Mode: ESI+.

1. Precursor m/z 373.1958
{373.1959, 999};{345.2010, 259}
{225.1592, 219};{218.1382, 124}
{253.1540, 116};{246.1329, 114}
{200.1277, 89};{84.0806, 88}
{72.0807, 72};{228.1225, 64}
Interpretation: C17H29N2O7+; most likely C17H28N2O7 as [M+H]+. No structure assigned. Estimated probability 0.84. tR 3.4 min.
Peak assignments: 72.0807 = C4H10N+; 84.0806 = C5H10N+; 200.1277 = C10H18NO3+; 218.1382 = C10H20NO4+; 225.1592 = C12H21N2O2+; 228.1225 = C11H18NO4+; 246.1329 = C11H20NO5+; 253.1540 = C13H21N2O3+; 345.2010 = C16H29N2O6+; 373.1959 = C17H29N2O7+ precursor

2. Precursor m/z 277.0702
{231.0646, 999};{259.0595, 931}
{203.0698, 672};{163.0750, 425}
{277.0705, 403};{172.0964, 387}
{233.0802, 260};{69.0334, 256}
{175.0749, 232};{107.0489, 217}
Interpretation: C14H13O6+; most likely C14H12O6 as [M+H]+. No structure assigned. Estimated probability 0.83. tR 3.4 min.
Peak assignments: 69.0334 = C4H5O+; 107.0489 = C7H7O+; 163.0750 = C10H11O2+; 175.0749 = C11H11O2+; 203.0698 = C12H11O3+; 231.0646 = C13H11O4+; 233.0802 = C13H13O4+; 259.0595 = C14H11O5+; 277.0705 = C14H13O6+ precursor

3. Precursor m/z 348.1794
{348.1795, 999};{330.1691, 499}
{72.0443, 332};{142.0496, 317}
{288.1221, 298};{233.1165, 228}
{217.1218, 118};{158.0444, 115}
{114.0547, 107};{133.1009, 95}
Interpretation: C19H26NO5+; most likely C19H25NO5 as [M+H]+. No structure assigned. Estimated probability 0.96. tR 3.4 min.
Peak assignments: 72.0443 = C3H6NO+; 114.0547 = C5H8NO2+; 133.1009 = C10H13+; 142.0496 = C6H8NO3+; 158.0444 = C6H8NO4+; 217.1218 = C14H17O2+; 233.1165 = C14H17O3+; 288.1221 = C16H18NO4+; 330.1691 = C19H24NO4+; 348.1795 = C19H26NO5+ precursor

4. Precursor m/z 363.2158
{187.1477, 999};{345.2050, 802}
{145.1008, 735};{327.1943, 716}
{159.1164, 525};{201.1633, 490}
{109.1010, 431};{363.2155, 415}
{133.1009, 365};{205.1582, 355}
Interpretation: Ion formula C21H31O5+; adduct and structure open. Estimated probability 1.00. tR 3.5 min.
Peak assignments: 109.1010 = C8H13+; 133.1009 = C10H13+; 145.1008 = C11H13+; 159.1164 = C12H15+; 187.1477 = C14H19+; 201.1633 = C15H21+; 205.1582 = C14H21O+; 327.1943 = C21H27O3+; 345.2050 = C21H29O4+; 363.2155 = C21H31O5+ precursor

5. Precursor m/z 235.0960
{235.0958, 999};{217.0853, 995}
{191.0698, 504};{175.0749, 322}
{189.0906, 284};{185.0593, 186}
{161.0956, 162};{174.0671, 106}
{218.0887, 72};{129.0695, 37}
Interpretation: Ion formula C13H15O4+; adduct and structure open. Estimated probability 1.00. tR 3.5 min.
Peak assignments: 161.0956 = C11H13O+; 174.0671 = C11H10O2+•; 175.0749 = C11H11O2+; 185.0593 = C12H9O2+; 189.0906 = C12H13O2+; 191.0698 = C11H11O3+; 217.0853 = C13H13O3+; 235.0958 = C13H15O4+ precursor

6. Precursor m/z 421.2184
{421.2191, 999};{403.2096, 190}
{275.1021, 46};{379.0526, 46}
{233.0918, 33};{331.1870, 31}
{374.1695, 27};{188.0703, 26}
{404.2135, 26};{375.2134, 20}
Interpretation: C21H34NaO7+; most likely C21H34O7 as [M+Na]+. No structure assigned. Estimated probability 0.95. tR 3.5 min.
Peak assignments: 331.1870 = C18H28NaO4+; 375.2134 = C20H32NaO5+; 403.2096 = C21H32NaO6+; 421.2191 = C21H34NaO7+ precursor

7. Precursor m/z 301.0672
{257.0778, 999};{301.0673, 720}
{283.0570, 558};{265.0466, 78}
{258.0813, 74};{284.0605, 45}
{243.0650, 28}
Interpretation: C14H14NaO6+; most likely C14H14O6 as [M+Na]+. No structure assigned. Estimated probability 0.97. tR 3.5 min.
Structure candidates for C14H14O6 [M+Na]+, most likely first: Alternarienonic acid, COc1cc(O)c(C(=O)O)c(C2=C(C)CC(O)C2=O)c1 (0.12); COc1cc(O)c2c(c1)C(C(=O)O)=C(C)CC(O)C2=O (0.03); other (0.85)
Peak assignments: 257.0778 = C13H14NaO4+; 283.0570 = C14H12NaO5+; 301.0673 = C14H14NaO6+ precursor

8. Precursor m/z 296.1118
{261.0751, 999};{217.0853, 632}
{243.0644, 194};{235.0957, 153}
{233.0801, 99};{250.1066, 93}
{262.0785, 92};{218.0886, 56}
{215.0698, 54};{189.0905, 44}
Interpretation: Ion formula C14H18NO6+; adduct and structure open. Estimated probability 1.00. tR 3.5 min.
Peak assignments: 189.0905 = C12H13O2+; 215.0698 = C13H11O3+; 217.0853 = C13H13O3+; 233.0801 = C13H13O4+; 235.0957 = C13H15O4+; 243.0644 = C14H11O4+; 250.1066 = C13H16NO4+; 261.0751 = C14H13O5+

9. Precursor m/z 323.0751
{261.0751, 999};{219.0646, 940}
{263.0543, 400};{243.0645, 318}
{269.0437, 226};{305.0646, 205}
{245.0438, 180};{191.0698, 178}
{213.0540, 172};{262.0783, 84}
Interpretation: Ion formula C15H15O8+; adduct and structure open. Estimated probability 1.00. tR 3.5 min.
Peak assignments: 191.0698 = C11H11O3+; 213.0540 = C13H9O3+; 219.0646 = C12H11O4+; 243.0645 = C14H11O4+; 245.0438 = C13H9O5+; 261.0751 = C14H13O5+; 263.0543 = C13H11O6+; 269.0437 = C15H9O5+; 305.0646 = C15H13O7+

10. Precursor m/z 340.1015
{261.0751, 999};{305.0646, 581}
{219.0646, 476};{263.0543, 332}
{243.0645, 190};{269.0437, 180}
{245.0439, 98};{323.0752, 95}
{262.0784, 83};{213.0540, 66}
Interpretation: Ion formula C15H18NO8+; adduct and structure open. Estimated probability 1.00. tR 3.5 min.
Peak assignments: 213.0540 = C13H9O3+; 219.0646 = C12H11O4+; 243.0645 = C14H11O4+; 245.0439 = C13H9O5+; 261.0751 = C14H13O5+; 263.0543 = C13H11O6+; 269.0437 = C15H9O5+; 305.0646 = C15H13O7+; 323.0752 = C15H15O8+

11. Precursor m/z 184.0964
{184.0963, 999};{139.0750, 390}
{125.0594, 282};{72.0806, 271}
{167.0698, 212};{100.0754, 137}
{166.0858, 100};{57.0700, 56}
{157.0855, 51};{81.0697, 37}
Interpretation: C9H14NO3+; most likely C9H13NO3 as [M+H]+. No structure assigned. Estimated probability 0.86. tR 3.6 min.
Structure candidates for C9H13NO3 [M+H]+, most likely first: 3-Aipta, CC(=O)C1=C(O)C(C(C)C)NC1=O (0.25); 5-ethyl-3-(1-hydroxyethylidene)piperidine-2,4-dione, CCC1CNC(=O)C(=C(C)O)C1=O (0.09); other (0.66)
Peak assignments: 57.0700 = C4H9+; 72.0806 = C4H10N+; 81.0697 = C6H9+; 100.0754 = C5H10NO+; 125.0594 = C7H9O2+; 139.0750 = C8H11O2+; 157.0855 = C8H13O3+; 166.0858 = C9H12NO2+; 167.0698 = C9H11O3+; 184.0963 = C9H14NO3+ precursor

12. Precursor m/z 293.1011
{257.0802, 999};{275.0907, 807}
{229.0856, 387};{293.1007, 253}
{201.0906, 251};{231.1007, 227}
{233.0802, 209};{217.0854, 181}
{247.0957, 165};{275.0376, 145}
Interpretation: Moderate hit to Altenuene, COc1cc(O)c2c(c1)C1=CC(O)C(O)CC1(C)OC2=O; C15H16O6 as [M+H]+. The formula is firmer than the structure. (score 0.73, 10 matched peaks). tR 3.6 min.
Peak assignments: 229.0856 = C14H13O3+; 231.1007 = C14H15O3+; 247.0957 = C14H15O4+; 257.0802 = C15H13O4+; 275.0907 = C15H15O5+; 293.1007 = C15H17O6+ precursor

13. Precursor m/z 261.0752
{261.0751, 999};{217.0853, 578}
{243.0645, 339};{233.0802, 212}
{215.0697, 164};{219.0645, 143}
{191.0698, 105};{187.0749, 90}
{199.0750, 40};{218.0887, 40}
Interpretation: Ion formula C14H13O5+; adduct and structure open. Estimated probability 1.00. tR 3.6 min.
Peak assignments: 187.0749 = C12H11O2+; 191.0698 = C11H11O3+; 199.0750 = C13H11O2+; 215.0697 = C13H11O3+; 217.0853 = C13H13O3+; 219.0645 = C12H11O4+; 233.0802 = C13H13O4+; 243.0645 = C14H11O4+; 261.0751 = C14H13O5+ precursor

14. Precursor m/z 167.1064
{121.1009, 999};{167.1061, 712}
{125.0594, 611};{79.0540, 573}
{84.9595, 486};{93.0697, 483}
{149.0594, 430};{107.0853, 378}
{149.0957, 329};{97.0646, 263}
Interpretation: Ion formula C10H15O2+; adduct and structure open. Estimated probability 1.00. tR 3.6 min.
Peak assignments: 79.0540 = C6H7+; 93.0697 = C7H9+; 97.0646 = C6H9O+; 107.0853 = C8H11+; 125.0594 = C7H9O2+; 149.0957 = C10H13O+; 167.1061 = C10H15O2+ precursor

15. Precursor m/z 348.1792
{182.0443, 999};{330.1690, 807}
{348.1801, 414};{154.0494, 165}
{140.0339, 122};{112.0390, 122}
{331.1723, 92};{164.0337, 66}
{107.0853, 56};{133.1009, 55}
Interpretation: C19H26NO5+; most likely C19H25NO5 as [M+H]+. No structure assigned. Estimated probability 0.98. tR 3.6 min.
Peak assignments: 107.0853 = C8H11+; 112.0390 = C5H6NO2+; 133.1009 = C10H13+; 140.0339 = C6H6NO3+; 154.0494 = C7H8NO3+; 164.0337 = C8H6NO3+; 182.0443 = C8H8NO4+; 330.1690 = C19H24NO4+; 348.1801 = C19H26NO5+ precursor

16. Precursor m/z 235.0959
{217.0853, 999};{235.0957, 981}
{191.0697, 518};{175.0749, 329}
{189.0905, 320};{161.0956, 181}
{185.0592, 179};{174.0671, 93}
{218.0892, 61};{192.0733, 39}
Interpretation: Ion formula C13H15O4+; adduct and structure open. Estimated probability 1.00. tR 3.6 min.
Peak assignments: 161.0956 = C11H13O+; 175.0749 = C11H11O2+; 185.0592 = C12H9O2+; 189.0905 = C12H13O2+; 191.0697 = C11H11O3+; 217.0853 = C13H13O3+; 235.0957 = C13H15O4+ precursor

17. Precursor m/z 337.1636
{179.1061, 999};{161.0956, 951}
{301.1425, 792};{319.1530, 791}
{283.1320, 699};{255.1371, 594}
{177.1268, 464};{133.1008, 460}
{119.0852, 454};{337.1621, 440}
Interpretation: Ion formula C18H25O6+; adduct and structure open. Estimated probability 0.97. tR 3.6 min.
Peak assignments: 119.0852 = C9H11+; 133.1008 = C10H13+; 161.0956 = C11H13O+; 177.1268 = C12H17O+; 179.1061 = C11H15O2+; 255.1371 = C17H19O2+; 283.1320 = C18H19O3+; 301.1425 = C18H21O4+; 319.1530 = C18H23O5+; 337.1621 = C18H25O6+ precursor

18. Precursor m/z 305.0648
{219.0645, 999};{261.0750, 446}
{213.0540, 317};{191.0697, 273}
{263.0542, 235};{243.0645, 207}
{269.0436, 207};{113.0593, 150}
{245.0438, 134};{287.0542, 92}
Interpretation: Ion formula C15H13O7+; adduct and structure open. Estimated probability 1.00. tR 3.7 min.
Peak assignments: 191.0697 = C11H11O3+; 213.0540 = C13H9O3+; 219.0645 = C12H11O4+; 243.0645 = C14H11O4+; 245.0438 = C13H9O5+; 261.0750 = C14H13O5+; 263.0542 = C13H11O6+; 269.0436 = C15H9O5+; 287.0542 = C15H11O6+

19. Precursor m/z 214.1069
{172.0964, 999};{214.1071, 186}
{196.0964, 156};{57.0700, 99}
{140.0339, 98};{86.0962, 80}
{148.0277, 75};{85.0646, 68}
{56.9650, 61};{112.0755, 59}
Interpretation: Ion formula C10H16NO4+; adduct and structure open. Estimated probability 1.00. tR 3.7 min.
Peak assignments: 57.0700 = C4H9+; 85.0646 = C5H9O+; 86.0962 = C5H12N+; 112.0755 = C6H10NO+; 140.0339 = C6H6NO3+; 172.0964 = C8H14NO3+; 196.0964 = C10H14NO3+; 214.1071 = C10H16NO4+ precursor

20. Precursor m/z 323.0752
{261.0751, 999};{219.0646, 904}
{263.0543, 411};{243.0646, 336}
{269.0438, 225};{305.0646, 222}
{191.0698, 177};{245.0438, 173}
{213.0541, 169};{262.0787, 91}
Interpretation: C15H15O8+; most likely C15H14O8 as [M+H]+. No structure assigned. Estimated probability 0.99. tR 3.7 min.
Structure candidates for C15H14O8 [M+H]+, most likely first: COc1cc(O)c(C(=O)O)c(C2=CC(=O)OC2(C)CC(=O)O)c1 (0.32); COc1cc(O)c2c(c1)C1(CC(=O)O)OC(=O)CC1(C)OC2=O (0.08); COc1cc(O)c2c(c1)C(=CC(=O)O)C(C)(CC(=O)O)OC2=O (0.06); other (0.54)
Peak assignments: 191.0698 = C11H11O3+; 213.0541 = C13H9O3+; 219.0646 = C12H11O4+; 243.0646 = C14H11O4+; 245.0438 = C13H9O5+; 261.0751 = C14H13O5+; 263.0543 = C13H11O6+; 269.0438 = C15H9O5+; 305.0646 = C15H13O7+

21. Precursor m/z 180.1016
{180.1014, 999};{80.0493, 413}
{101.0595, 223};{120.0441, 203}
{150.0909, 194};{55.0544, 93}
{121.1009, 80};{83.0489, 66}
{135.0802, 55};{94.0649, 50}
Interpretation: Ion formula C10H14NO2+; adduct and structure open. Estimated probability 0.99. tR 3.7 min.
Peak assignments: 55.0544 = C4H7+; 80.0493 = C5H6N+; 83.0489 = C5H7O+; 94.0649 = C6H8N+; 101.0595 = C5H9O2+; 120.0441 = C7H6NO+; 135.0802 = C9H11O+; 150.0909 = C9H12NO+; 180.1014 = C10H14NO2+ precursor

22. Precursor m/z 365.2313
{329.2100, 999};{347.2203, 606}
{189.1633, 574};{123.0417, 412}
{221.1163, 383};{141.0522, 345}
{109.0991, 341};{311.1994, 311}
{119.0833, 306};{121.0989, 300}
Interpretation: C21H33O5+; most likely C21H32O5 as [M+H]+. No structure assigned. Estimated probability 0.94. tR 3.7 min.
Peak assignments: 189.1633 = C14H21+; 221.1163 = C13H17O3+; 311.1994 = C21H27O2+; 329.2100 = C21H29O3+; 347.2203 = C21H31O4+

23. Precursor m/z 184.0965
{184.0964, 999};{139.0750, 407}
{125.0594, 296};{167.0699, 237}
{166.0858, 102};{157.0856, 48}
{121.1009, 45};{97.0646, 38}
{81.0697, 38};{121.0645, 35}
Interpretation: C9H14NO3+; most likely C9H13NO3 as [M+H]+. No structure assigned. Estimated probability 0.93. tR 3.8 min.
Structure candidates for C9H13NO3 [M+H]+, most likely first: 3-Aipta, CC(=O)C1=C(O)C(C(C)C)NC1=O (0.15); other (0.85)
Peak assignments: 81.0697 = C6H9+; 97.0646 = C6H9O+; 121.0645 = C8H9O+; 125.0594 = C7H9O2+; 139.0750 = C8H11O2+; 157.0856 = C8H13O3+; 166.0858 = C9H12NO2+; 167.0699 = C9H11O3+; 184.0964 = C9H14NO3+ precursor

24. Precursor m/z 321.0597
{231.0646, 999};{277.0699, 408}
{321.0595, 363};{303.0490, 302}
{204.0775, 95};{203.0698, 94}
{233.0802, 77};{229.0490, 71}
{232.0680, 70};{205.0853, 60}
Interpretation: Ion formula C15H13O8+; adduct and structure open. Estimated probability 1.00. tR 3.8 min.
Peak assignments: 203.0698 = C12H11O3+; 205.0853 = C12H13O3+; 229.0490 = C13H9O4+; 231.0646 = C13H11O4+; 233.0802 = C13H13O4+; 277.0699 = C14H13O6+; 303.0490 = C15H11O7+; 321.0595 = C15H13O8+ precursor

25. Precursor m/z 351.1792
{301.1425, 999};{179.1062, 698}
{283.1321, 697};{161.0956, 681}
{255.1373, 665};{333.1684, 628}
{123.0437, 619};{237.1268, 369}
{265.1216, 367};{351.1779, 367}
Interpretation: C19H27O6+; most likely C19H26O6 as [M+H]+. No structure assigned. Estimated probability 0.83. tR 3.8 min.
Structure candidates for C19H26O6 [M+H]+, most likely first: COC(=O)C(C)=CCCC(C)=CCC1(CC(=O)O)CC(=O)CCC1=O (0.07); C=C(CCC(=O)O)C1CCC2(C)OC3=C(CC12)C(=O)C(OC)CC3O (in silico) (0.03); other (0.90)
Peak assignments: 123.0437 = C7H7O2+; 161.0956 = C11H13O+; 179.1062 = C11H15O2+; 237.1268 = C17H17O+; 255.1373 = C17H19O2+; 265.1216 = C18H17O2+; 283.1321 = C18H19O3+; 301.1425 = C18H21O4+; 333.1684 = C19H25O5+; 351.1779 = C19H27O6+ precursor

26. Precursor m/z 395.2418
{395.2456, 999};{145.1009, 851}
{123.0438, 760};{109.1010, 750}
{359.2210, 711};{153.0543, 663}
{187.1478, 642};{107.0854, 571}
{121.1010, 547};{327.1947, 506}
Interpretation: Ion formula C22H35O6+; adduct and structure open. Likely class: Prenol lipids. Estimated probability 0.99. tR 3.8 min.
Peak assignments: 107.0854 = C8H11+; 109.1010 = C8H13+; 123.0438 = C7H7O2+; 145.1009 = C11H13+; 153.0543 = C8H9O3+; 187.1478 = C14H19+; 327.1947 = C21H27O3+; 359.2210 = C22H31O4+; 395.2456 = C22H35O6+ precursor

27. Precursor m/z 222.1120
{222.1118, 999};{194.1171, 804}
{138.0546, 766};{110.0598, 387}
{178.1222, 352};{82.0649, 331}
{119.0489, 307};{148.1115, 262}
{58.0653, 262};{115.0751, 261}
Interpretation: Ion formula C12H16NO3+; adduct and structure open. Estimated probability 0.99. tR 3.8 min.
Peak assignments: 58.0653 = C3H8N+; 82.0649 = C5H8N+; 110.0598 = C6H8NO+; 115.0751 = C6H11O2+; 119.0489 = C8H7O+; 138.0546 = C7H8NO2+; 148.1115 = C10H14N+; 178.1222 = C11H16NO+; 194.1171 = C11H16NO2+; 222.1118 = C12H16NO3+ precursor

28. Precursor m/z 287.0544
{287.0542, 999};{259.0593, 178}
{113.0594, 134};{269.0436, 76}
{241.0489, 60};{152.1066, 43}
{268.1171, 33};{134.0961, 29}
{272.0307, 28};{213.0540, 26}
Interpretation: Ion formula C15H11O6+; adduct and structure open. Estimated probability 0.95. tR 3.8 min.
Peak assignments: 213.0540 = C13H9O3+; 241.0489 = C14H9O4+; 259.0593 = C14H11O5+; 269.0436 = C15H9O5+; 272.0307 = C14H8O6+•; 287.0542 = C15H11O6+ precursor

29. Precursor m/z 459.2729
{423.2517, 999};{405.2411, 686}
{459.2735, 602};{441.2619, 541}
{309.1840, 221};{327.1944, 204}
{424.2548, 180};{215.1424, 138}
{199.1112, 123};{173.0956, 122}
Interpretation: Ion formula C27H39O6+; adduct and structure open. Estimated probability 0.99. tR 3.8 min.
Peak assignments: 173.0956 = C12H13O+; 199.1112 = C14H15O+; 215.1424 = C15H19O+; 309.1840 = C21H25O2+; 327.1944 = C21H27O3+; 405.2411 = C27H33O3+; 423.2517 = C27H35O4+; 441.2619 = C27H37O5+; 459.2735 = C27H39O6+ precursor

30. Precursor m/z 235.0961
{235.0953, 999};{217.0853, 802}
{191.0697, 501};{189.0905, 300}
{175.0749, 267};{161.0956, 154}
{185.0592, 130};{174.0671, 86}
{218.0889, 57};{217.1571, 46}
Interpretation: C13H15O4+; most likely C13H14O4 as [M+H]+. No structure assigned. Estimated probability 0.83. tR 3.8 min.
Peak assignments: 161.0956 = C11H13O+; 174.0671 = C11H10O2+•; 175.0749 = C11H11O2+; 185.0592 = C12H9O2+; 189.0905 = C12H13O2+; 191.0697 = C11H11O3+; 217.0853 = C13H13O3+; 235.0953 = C13H15O4+ precursor

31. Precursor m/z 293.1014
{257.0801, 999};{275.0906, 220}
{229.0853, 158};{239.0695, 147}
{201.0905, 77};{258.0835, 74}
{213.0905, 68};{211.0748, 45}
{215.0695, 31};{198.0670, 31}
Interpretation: Level 2: Altenuene | C15H16O6 | [M+H]+ | COc1cc(O)c2c(c1)C1=CC(O)C(O)CC1(C)OC2=O. Compound class: Organoheterocyclic compounds / Benzopyrans. tR 3.8 min.
Peak assignments: 201.0905 = C13H13O2+; 211.0748 = C14H11O2+; 213.0905 = C14H13O2+; 215.0695 = C13H11O3+; 229.0853 = C14H13O3+; 239.0695 = C15H11O3+; 257.0801 = C15H13O4+; 275.0906 = C15H15O5+

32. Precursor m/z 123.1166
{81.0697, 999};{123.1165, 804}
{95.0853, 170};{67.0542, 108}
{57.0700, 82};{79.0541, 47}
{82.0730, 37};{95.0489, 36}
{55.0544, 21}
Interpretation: Ion formula C9H15+; adduct and structure open. Estimated probability 1.00. tR 3.8 min.
Peak assignments: 57.0700 = C4H9+; 67.0542 = C5H7+; 79.0541 = C6H7+; 81.0697 = C6H9+; 95.0853 = C7H11+; 123.1165 = C9H15+ precursor

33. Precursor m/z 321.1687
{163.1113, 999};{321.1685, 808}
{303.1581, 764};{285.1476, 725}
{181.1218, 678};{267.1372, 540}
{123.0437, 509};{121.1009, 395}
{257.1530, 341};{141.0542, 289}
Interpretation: Ion formula C18H25O5+; adduct and structure open. Estimated probability 1.00. tR 3.8 min.
Peak assignments: 123.0437 = C7H7O2+; 141.0542 = C7H9O3+; 163.1113 = C11H15O+; 181.1218 = C11H17O2+; 257.1530 = C17H21O2+; 267.1372 = C18H19O2+; 285.1476 = C18H21O3+; 303.1581 = C18H23O4+; 321.1685 = C18H25O5+ precursor

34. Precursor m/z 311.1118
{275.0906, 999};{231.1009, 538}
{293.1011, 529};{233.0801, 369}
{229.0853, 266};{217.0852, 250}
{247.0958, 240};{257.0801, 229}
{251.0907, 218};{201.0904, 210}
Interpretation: C15H19O7+; most likely C15H18O7 as [M+H]+. No structure assigned. Estimated probability 0.94. tR 3.9 min.
Peak assignments: 201.0904 = C13H13O2+; 217.0852 = C13H13O3+; 229.0853 = C14H13O3+; 231.1009 = C14H15O3+; 233.0801 = C13H13O4+; 247.0958 = C14H15O4+; 251.0907 = C13H15O5+; 257.0801 = C15H13O4+; 275.0906 = C15H15O5+; 293.1011 = C15H17O6+

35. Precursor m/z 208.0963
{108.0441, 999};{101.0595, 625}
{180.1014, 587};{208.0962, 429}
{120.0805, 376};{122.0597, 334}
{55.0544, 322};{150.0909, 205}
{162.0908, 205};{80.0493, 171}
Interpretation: Ion formula C11H14NO3+; adduct and structure open. Estimated probability 0.99. tR 3.9 min.
Structure candidates, most likely first: 5-[2-formyl-5-(hydroxymethyl)pyrrol-1-yl]pentanoic acid, O=Cc1ccc(CO)n1CCCCC(=O)O as [M+H-H2O]+ (in silico) (0.06); CC(C)C1C(=O)OCc2ccc(C=O)n21 as [M+H]+ (0.06); CC(CC(=O)O)Cn1c(C=O)ccc1CO as [M+H-H2O]+ (in silico) (0.03); other (0.85)
Peak assignments: 55.0544 = C4H7+; 80.0493 = C5H6N+; 101.0595 = C5H9O2+; 108.0441 = C6H6NO+; 120.0805 = C8H10N+; 122.0597 = C7H8NO+; 150.0909 = C9H12NO+; 162.0908 = C10H12NO+; 180.1014 = C10H14NO2+; 208.0962 = C11H14NO3+ precursor

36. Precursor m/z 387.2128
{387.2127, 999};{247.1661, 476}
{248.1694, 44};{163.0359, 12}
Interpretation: C21H32NaO5+; most likely C21H32O5 as [M+Na]+. No structure assigned. Estimated probability 0.98. tR 3.9 min.
Structure candidates for C21H32O5 [M+Na]+, most likely first: Talarolutin B, CC1CC(=O)C2=C(O1)OC1(C)CCC3C(C)(C)C(O)CC(O)C3(C)C1C2 (0.22); Tricycloalternarene 6a, CC(CCC(O)C(C)(C)O)C1=CCC2(C)OC3=C(CC12)C(=O)CCC3O (0.11); Tricycloalternarene E, CC(CO)CCCC(C)C1=CCC2(C)OC3=C(CC12O)C(=O)C(O)CC3 (0.11); Tricycloalternarene 6b, CC(CCC(O)C(C)(C)O)C1=CCC2(C)OC3=C(CC12)C(=O)C(O)CC3 (0.08); other (0.48)
Peak assignments: 247.1661 = C14H24NaO2+; 387.2127 = C21H32NaO5+ precursor

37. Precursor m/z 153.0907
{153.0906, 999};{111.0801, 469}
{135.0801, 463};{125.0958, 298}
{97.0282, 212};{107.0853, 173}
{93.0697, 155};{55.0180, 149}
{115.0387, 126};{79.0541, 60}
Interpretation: Ion formula C9H13O2+; adduct and structure open. Estimated probability 1.00. tR 3.9 min.
Peak assignments: 55.0180 = C3H3O+; 79.0541 = C6H7+; 93.0697 = C7H9+; 97.0282 = C5H5O2+; 107.0853 = C8H11+; 111.0801 = C7H11O+; 125.0958 = C8H13O+; 135.0801 = C9H11O+; 153.0906 = C9H13O2+ precursor

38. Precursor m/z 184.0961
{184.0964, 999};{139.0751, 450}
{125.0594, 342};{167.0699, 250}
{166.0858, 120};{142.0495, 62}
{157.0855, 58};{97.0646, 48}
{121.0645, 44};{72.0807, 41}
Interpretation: C9H14NO3+; most likely C9H13NO3 as [M+H]+. No structure assigned. Estimated probability 0.93. tR 3.9 min.
Structure candidates for C9H13NO3 [M+H]+, most likely first: 3-Aipta, CC(=O)C1=C(O)C(C(C)C)NC1=O (0.15); other (0.85)
Peak assignments: 72.0807 = C4H10N+; 97.0646 = C6H9O+; 121.0645 = C8H9O+; 125.0594 = C7H9O2+; 139.0751 = C8H11O2+; 142.0495 = C6H8NO3+; 157.0855 = C8H13O3+; 166.0858 = C9H12NO2+; 167.0699 = C9H11O3+; 184.0964 = C9H14NO3+ precursor

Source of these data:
Organism or sample type: Alternaria
Mass spectrometer: Q Exactive
Time: 3 weeks
Extract: ethyl acetate
Material: fungal culture extract
Method: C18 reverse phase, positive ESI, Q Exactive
Dataset: Chemical and Genetic Fungal Diversity
